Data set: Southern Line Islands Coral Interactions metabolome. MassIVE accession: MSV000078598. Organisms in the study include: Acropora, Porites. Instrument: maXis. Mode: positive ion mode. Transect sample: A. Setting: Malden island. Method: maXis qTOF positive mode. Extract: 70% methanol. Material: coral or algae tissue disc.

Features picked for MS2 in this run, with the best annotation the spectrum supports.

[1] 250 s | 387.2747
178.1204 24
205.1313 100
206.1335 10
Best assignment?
Composition C20H36N4NaO2+; not identified further.
Peak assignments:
178.1204 C9H17NNaO+

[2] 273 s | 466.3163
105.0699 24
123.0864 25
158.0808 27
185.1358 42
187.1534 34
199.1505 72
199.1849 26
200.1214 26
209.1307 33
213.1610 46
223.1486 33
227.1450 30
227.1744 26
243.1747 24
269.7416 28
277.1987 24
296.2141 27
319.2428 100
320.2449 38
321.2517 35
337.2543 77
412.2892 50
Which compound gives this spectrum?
Composition C26H44NO6+; not identified further. Class: Steroids and steroid derivatives.
Peak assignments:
105.0699 C8H9+
158.0808 C7H12NO3+
199.1505 C15H19+
209.1307 C16H17+
223.1486 C17H19+
227.1450 C16H19O+
243.1747 C17H23O+
277.1987 C14H29O5+
319.2428 C24H31+
337.2543 C24H33O+
412.2892 C26H38NO3+ (3 H2O lost)

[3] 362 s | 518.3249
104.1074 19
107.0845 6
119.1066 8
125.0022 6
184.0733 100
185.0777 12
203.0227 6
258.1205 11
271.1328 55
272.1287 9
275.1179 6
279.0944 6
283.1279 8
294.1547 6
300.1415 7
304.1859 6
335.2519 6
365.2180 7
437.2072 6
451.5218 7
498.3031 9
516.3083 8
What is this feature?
Composition C26H49NO7P+; not identified further. Class: Glycerophospholipids.
Peak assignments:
104.1074 C5H14NO+
107.0845 C8H11+
119.1066 C6H15O2+
184.0733 C5H15NO4P+

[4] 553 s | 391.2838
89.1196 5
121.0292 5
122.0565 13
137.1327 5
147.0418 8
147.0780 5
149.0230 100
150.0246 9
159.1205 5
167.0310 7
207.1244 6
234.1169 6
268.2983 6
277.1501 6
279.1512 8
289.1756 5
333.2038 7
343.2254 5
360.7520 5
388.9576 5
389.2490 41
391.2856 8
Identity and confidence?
Composition C24H39O4+; not identified further. Class: Benzene and substituted derivatives.
Peak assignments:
121.0292 C7H5O2+
137.1327 C10H17+
149.0230 C8H5O3+
333.2038 C20H29O4+ (C4H10 lost)
343.2254 C22H31O3+ (C2H8O lost)
391.2856 C24H39O4+ (precursor)
